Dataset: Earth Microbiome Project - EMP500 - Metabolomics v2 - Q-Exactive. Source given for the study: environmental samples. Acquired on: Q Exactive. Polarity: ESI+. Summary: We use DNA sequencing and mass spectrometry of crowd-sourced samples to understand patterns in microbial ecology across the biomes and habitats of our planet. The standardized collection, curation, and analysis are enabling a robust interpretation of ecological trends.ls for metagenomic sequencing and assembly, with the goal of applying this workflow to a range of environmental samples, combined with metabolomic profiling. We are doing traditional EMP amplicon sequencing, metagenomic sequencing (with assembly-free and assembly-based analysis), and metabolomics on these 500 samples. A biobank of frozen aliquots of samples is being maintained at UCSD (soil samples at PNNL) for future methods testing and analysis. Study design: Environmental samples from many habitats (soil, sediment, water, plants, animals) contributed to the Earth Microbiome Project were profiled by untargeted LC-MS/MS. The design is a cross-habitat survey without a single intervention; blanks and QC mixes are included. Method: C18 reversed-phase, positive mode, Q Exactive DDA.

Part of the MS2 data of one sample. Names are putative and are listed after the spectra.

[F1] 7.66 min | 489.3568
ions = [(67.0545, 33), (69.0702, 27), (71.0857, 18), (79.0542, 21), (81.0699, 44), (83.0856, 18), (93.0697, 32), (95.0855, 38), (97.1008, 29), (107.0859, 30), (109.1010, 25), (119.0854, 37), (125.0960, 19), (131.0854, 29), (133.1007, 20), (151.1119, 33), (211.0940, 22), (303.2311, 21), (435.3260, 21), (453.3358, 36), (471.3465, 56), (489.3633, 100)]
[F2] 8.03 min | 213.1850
ions = [(55.0547, 28, "C4H7+ (loss of C9H18O2)"), (57.0703, 18, "C4H9+ (loss of C9H16O2)"), (67.0545, 13, "C5H7+ (loss of C8H18O2)"), (69.0701, 38, "C5H9+ (loss of C8H16O2)"), (71.0858, 9, "C5H11+ (loss of C8H14O2)"), (79.0544, 9, "C6H7+ (loss of C7H18O2)"), (81.0700, 44, "C6H9+ (loss of C7H16O2)"), (83.0492, 6, "C5H7O+ (loss of C8H18O)"), (83.0856, 62, "C6H11+ (loss of C7H14O2)"), (93.0698, 24, "C7H9+ (loss of C6H16O2)"), (95.0855, 29, "C7H11+ (loss of C6H14O2)"), (97.0648, 20, "C6H9O+ (loss of C7H16O)"), (97.1011, 51, "C7H13+ (loss of C6H12O2)"), (107.0854, 47, "C8H11+ (loss of C5H14O2)"), (109.1011, 10, "C8H13+ (loss of C5H12O2)"), (111.0804, 16, "C7H11O+ (loss of C6H14O)"), (121.1011, 32), (123.1166, 8, "C9H15+ (loss of C4H10O2)"), (125.0960, 9, "C8H13O+ (loss of C5H12O)"), (135.1166, 12), (163.1480, 100, "C12H19+ (loss of CH6O2)"), (181.1586, 46, "C12H21O+ (loss of CH4O)")]
[F3] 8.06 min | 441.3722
ions = [(69.0701, 58, "C5H9+"), (81.0700, 75, "C6H9+"), (83.0855, 41, "C6H11+"), (85.0648, 26), (90.0912, 24), (93.0697, 27, "C7H9+"), (95.0854, 100, "C7H11+"), (105.0695, 25, "C8H9+"), (107.0855, 71, "C8H11+"), (109.1010, 74, "C8H13+"), (119.0855, 28, "C9H11+"), (121.1011, 49), (123.1166, 37, "C9H15+"), (133.1007, 36), (135.1168, 36), (137.1321, 33), (145.1010, 23, "C11H13+"), (147.1169, 37), (149.1323, 33, "C11H17+"), (159.1173, 24, "C12H15+"), (173.1323, 23, "C13H17+"), (175.1479, 25, "C13H19+")]
[F4] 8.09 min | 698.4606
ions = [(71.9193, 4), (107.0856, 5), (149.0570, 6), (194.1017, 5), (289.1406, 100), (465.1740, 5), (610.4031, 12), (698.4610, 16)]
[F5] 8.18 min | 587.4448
ions = [(81.0700, 58, "C6H9+"), (93.0699, 70, "C7H9+"), (95.0855, 64, "C7H11+"), (105.0697, 55, "C8H9+"), (107.0854, 71, "C8H11+"), (109.1010, 48, "C8H13+"), (119.0854, 92, "C9H11+"), (121.1009, 62), (133.1011, 98), (135.1167, 35), (145.1009, 56, "C11H13+"), (147.1168, 47), (151.0751, 57, "C9H11O2+"), (157.1012, 39, "C12H13+"), (159.1166, 45, "C12H15+"), (165.0908, 88, "C10H13O2+"), (173.1322, 45, "C13H17+"), (175.1481, 77, "C13H19+"), (203.1428, 32, "C14H19O+"), (207.1382, 59, "C13H19O2+"), (221.1533, 100, "C14H21O2+"), (587.4462, 60, "precursor")]
[F6] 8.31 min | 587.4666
ions = [(67.0546, 74, "C5H7+"), (79.0545, 41, "C6H7+"), (81.0700, 100, "C6H9+"), (83.0857, 41, "C6H11+"), (93.0698, 62, "C7H9+"), (95.0854, 92, "C7H11+"), (97.1011, 59, "C7H13+"), (105.0698, 55, "C8H9+"), (107.0854, 73, "C8H11+"), (109.1011, 56, "C8H13+"), (119.0855, 52, "C9H11+"), (121.1010, 60), (125.0961, 54), (131.0854, 49, "C10H11+"), (133.1011, 46), (135.1166, 53), (145.1012, 52, "C11H13+"), (161.1326, 49, "C12H17+"), (173.1325, 40, "C13H17+"), (261.2209, 50, "C18H29O+"), (277.2165, 61), (387.3273, 66)]
[F7] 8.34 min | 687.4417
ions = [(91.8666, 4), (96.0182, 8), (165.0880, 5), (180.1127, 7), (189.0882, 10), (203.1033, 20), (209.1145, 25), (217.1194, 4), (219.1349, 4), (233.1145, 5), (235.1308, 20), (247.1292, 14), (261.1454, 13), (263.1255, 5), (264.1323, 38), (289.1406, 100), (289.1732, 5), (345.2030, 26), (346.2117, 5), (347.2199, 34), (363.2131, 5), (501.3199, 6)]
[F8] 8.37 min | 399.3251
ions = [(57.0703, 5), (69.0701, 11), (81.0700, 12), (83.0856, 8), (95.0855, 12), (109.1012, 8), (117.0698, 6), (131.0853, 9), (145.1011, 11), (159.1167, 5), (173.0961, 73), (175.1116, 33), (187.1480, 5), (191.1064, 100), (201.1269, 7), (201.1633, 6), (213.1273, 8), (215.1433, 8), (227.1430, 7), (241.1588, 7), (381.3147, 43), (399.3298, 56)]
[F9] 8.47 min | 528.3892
ions = [(67.0546, 42, "C5H7+"), (69.0702, 28, "C5H9+"), (79.0544, 25, "C6H7+"), (81.0700, 61, "C6H9+"), (83.0857, 30, "C6H11+"), (93.0698, 49, "C7H9+"), (95.0855, 41, "C7H11+"), (97.1012, 59, "C7H13+"), (107.0854, 45, "C8H11+"), (109.1012, 31, "C8H13+"), (119.0855, 23, "C9H11+"), (121.1011, 27), (125.0961, 88, "C8H13O+"), (133.1011, 29), (135.0802, 24, "C9H11O+"), (135.1168, 27), (139.1116, 28, "C9H15O+"), (147.1167, 24), (153.0910, 24, "C9H13O2+"), (203.1275, 100, "C10H19O4+"), (277.2160, 98, "C18H29O2+"), (309.2428, 22, "C19H33O3+")]
[F10] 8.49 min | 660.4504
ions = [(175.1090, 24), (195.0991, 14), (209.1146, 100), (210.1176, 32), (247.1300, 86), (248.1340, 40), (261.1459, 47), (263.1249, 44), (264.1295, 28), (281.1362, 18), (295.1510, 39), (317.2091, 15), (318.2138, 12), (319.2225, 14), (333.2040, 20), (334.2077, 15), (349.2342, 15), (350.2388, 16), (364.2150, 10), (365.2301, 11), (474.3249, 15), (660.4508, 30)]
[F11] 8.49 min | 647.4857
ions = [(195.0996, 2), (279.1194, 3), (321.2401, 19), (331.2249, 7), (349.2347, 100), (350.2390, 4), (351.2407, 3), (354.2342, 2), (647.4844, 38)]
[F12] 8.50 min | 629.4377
ions = [(91.8690, 3), (116.0546, 2), (195.0983, 4, "C9H16NaO3+"), (221.1146, 7, "C11H18NaO3+"), (235.1302, 3), (247.1299, 6, "C13H20NaO3+"), (263.1259, 5, "C13H20NaO4+"), (317.2077, 20, "C18H30NaO3+"), (318.2123, 6), (319.2237, 12, "C18H32NaO3+"), (331.1854, 3), (333.2031, 23, "C18H30NaO4+"), (334.2081, 14), (334.2418, 2), (335.2188, 100, "C18H32NaO4+"), (351.2137, 3), (401.1360, 2), (437.2274, 3), (529.3523, 4), (629.4373, 72, "precursor")]

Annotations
F1 (489.3568): Unassigned.
F2 (213.1850): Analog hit: 12-Hydroxy lauric acid | O=C(O)CCCCCCCCCCCO | [M+H-H2O]+ | delta +14.0157 | +CH2. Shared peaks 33, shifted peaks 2. Ion formula C13H25O2+. Reads as one more CH2 (methylated form or homolog).
F3 (441.3722): [M+H-2H2O]+, C30H52O4, CC(C)=CCCC(C)(O)C1CCC2(C)C1C(O)CC1C3(C)CCC(O)C(C)(C)C3C(O)CC12C, Protopanaxatriol [level 2]. Compound class: Lipids and lipid-like molecules > Prenol lipids.
F4 (698.4606): No annotation.
F5 (587.4448): Ion formula probably C40H59O3+. Another ion of the same compound would help confirm this.
F6 (587.4666): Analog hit: DG 36:6 | [M+H]+ | delta -26.0157 | -C2H2. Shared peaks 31, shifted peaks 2. So [M+H]+ of C37H62O5. Suggests C2H2 fewer. Treat the relationship as a lead only.
F7 (687.4417): Not annotated.
F8 (399.3251): Unassigned.
F9 (528.3892): Ion C29H54NO7+, likely [M+NH4]+ of C29H50O7; structure open. Class: Fatty Acyls.
F10 (660.4504): No confident match or formula.
F11 (647.4857): Unknown.
F12 (629.4377): Ion C36H62NaO7+, likely [M+Na]+ of C36H62O7; structure open.
Structure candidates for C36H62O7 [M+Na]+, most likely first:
- CCCCCC1OC1CC=CCCCCCCCC(=O)OOC(=O)CCCCCCCC1OC1CC1OC1CCCCC (in silico), p=0.09
- CCCCCC1OC1CC=CCCCCCCCC(=O)OOOC(=O)CCCCCCCC=CCC1OC1CCCCC (in silico), p=0.07
- none of these, p=0.84
